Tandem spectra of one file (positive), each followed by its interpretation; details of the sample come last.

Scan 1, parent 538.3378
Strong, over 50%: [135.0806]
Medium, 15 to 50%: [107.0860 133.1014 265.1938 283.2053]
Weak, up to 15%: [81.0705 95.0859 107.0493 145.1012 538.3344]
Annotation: C29H48NO8+; most likely C29H44O8 as [M+NH4]+. No structure assigned. Likely class: Prenol lipids. Confidence 0.97. Collision energy 27.5.

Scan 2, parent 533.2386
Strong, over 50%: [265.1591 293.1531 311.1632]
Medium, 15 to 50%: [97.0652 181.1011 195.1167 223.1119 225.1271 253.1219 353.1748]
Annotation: The ion is C28H37O10+. Confidence 0.99. Collision energy 27.5.

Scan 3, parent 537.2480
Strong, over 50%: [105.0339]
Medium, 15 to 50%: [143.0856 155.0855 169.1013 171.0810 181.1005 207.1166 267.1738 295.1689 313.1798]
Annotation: The ion is C31H37O8+. Confidence 0.99. Collision energy 27.5.

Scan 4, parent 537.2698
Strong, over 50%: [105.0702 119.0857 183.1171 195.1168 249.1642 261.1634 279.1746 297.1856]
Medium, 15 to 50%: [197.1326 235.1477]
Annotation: C28H41O10+; most likely C28H40O10 as [M+H]+. No structure assigned. Confidence 0.96. Collision energy 27.5.

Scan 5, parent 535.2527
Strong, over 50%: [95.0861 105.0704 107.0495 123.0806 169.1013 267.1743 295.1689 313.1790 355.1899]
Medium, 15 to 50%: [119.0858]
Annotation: The ion is C28H39O10+. Confidence 0.99. Collision energy 27.5.

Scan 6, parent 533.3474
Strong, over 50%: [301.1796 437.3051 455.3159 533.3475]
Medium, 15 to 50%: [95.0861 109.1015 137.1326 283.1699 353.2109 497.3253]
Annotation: The ion is C31H49O7+. Confidence 0.99. Collision energy 27.5.

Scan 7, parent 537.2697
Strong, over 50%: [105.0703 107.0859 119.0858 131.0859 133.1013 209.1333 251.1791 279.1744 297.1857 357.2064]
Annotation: C28H41O10+; most likely C28H40O10 as [M+H]+. No structure assigned. Confidence 0.99. Collision energy 27.5.

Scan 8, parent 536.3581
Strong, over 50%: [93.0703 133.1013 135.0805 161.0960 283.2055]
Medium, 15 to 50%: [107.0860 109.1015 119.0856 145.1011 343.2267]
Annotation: C30H50NO7+; most likely C30H46O7 as [M+NH4]+. No structure assigned. Likely class: Prenol lipids. Confidence 0.98. Collision energy 27.5.

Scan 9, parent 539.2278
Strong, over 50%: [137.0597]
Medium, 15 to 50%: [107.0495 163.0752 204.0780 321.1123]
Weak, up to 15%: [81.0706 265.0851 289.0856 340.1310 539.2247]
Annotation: The ion is C30H35O9+. Confidence 0.99. Collision energy 27.5.

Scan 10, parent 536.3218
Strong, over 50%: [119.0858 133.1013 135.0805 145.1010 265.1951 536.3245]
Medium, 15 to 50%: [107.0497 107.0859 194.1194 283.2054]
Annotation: C29H46NO8+; most likely C29H42O8 as [M+NH4]+. No structure assigned. Likely class: Prenol lipids. Confidence 0.98. Collision energy 27.5.

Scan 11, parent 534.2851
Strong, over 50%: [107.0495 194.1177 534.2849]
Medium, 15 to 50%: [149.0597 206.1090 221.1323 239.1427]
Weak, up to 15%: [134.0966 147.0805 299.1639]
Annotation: The ion is C32H40NO6+. Confidence 0.92. Collision energy 27.5.

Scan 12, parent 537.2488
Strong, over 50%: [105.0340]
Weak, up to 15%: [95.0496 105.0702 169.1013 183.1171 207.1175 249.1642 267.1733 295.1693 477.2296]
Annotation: The ion is C31H37O8+. Confidence 0.99. Collision energy 27.5.

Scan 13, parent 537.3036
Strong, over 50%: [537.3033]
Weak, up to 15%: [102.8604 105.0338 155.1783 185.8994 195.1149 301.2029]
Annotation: Not annotated. Collision energy 27.5.

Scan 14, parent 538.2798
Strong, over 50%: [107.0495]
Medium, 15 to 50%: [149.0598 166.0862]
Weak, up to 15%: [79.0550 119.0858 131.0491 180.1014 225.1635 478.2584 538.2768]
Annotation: Formula C31H39NO7 ([M+H]+), rings plus double bonds: 13. No structure assigned. Collision energy 27.5.

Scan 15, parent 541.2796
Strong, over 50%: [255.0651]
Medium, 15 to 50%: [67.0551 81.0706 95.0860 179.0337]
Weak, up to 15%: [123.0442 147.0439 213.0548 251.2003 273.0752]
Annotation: Tentative composition C31H41O8+. Confidence 0.84. Collision energy 27.5.

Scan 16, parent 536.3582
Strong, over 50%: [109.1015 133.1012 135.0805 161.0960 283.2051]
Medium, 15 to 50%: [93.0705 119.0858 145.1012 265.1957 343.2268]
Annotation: C30H50NO7+; most likely C30H46O7 as [M+NH4]+. No structure assigned. Likely class: Prenol lipids. Confidence 0.98. Collision energy 27.5.

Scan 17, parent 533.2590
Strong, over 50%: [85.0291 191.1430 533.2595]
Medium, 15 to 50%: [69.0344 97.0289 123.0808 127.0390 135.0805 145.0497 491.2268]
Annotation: The ion is C25H41O12+. Confidence 0.98. Collision energy 27.5.

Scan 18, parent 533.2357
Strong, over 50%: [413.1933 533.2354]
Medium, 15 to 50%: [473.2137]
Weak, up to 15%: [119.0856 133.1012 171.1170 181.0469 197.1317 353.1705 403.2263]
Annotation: C26H38NaO10+; most likely C26H38O10 as [M+Na]+. No structure assigned. Confidence 0.96. Collision energy 27.5.

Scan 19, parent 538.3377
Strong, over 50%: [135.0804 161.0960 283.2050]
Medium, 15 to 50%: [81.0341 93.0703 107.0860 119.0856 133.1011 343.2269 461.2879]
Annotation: C29H48NO8+; most likely C29H44O8 as [M+NH4]+. No structure assigned. Confidence 0.96. Collision energy 27.5.

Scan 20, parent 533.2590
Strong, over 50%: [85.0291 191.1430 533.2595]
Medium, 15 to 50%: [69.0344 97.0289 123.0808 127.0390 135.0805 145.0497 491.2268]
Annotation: The ion is C25H41O12+. Confidence 0.98. Collision energy 27.5.

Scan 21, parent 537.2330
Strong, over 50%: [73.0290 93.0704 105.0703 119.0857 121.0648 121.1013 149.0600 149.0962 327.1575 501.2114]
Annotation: The ion is C27H37O11+. Likely class: Prenol lipids. Confidence 0.99. Collision energy 27.5.

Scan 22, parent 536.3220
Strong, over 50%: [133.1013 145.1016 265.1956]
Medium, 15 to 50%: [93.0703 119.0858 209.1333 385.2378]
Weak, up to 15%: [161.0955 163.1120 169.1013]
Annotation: C29H46NO8+; most likely C29H42O8 as [M+NH4]+. No structure assigned. Confidence 0.99. Collision energy 27.5.

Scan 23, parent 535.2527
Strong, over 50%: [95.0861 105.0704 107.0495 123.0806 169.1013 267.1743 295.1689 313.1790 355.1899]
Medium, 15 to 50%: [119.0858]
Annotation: The ion is C28H39O10+. Confidence 0.99. Collision energy 27.5.

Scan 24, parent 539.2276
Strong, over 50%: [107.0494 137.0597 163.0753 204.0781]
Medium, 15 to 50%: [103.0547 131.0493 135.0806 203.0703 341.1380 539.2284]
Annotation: The ion is C30H35O9+. Confidence 0.99. Collision energy 27.5.

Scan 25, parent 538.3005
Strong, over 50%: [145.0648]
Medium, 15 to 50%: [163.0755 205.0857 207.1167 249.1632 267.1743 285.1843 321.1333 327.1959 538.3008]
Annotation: C28H44NO9+; most likely C28H40O9 as [M+NH4]+. No structure assigned. Confidence 0.95. Collision energy 27.5.

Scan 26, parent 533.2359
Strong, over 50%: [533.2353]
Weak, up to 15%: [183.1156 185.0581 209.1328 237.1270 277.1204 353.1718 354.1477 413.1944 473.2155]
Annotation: C26H38NaO10+; most likely C26H38O10 as [M+Na]+. No structure assigned. Confidence 0.99. Collision energy 27.5.

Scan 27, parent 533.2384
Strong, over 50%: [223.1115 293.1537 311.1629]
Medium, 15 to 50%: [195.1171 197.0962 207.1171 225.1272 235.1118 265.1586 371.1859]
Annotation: The ion is C28H37O10+. Confidence 0.99. Collision energy 27.5.

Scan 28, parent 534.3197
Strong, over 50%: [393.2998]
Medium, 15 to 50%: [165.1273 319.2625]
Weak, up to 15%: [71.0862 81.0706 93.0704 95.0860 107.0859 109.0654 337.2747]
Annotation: The ion is C26H49NO8P+. Confidence 1.00. Collision energy 27.5.

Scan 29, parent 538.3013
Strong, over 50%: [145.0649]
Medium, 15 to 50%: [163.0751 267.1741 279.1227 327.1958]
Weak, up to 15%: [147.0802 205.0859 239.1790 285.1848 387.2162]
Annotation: C28H44NO9+; most likely C28H40O9 as [M+NH4]+. No structure assigned. Confidence 0.95. Collision energy 27.5.

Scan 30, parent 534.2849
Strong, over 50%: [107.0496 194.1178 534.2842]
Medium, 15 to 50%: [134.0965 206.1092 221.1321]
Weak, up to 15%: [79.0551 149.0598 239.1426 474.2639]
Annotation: The ion is C32H40NO6+. Confidence 0.92. Collision energy 27.5.

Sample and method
Organism listed for the study: Taxus wallichiana var. chinensis
Instrument: Q Exactive
Project: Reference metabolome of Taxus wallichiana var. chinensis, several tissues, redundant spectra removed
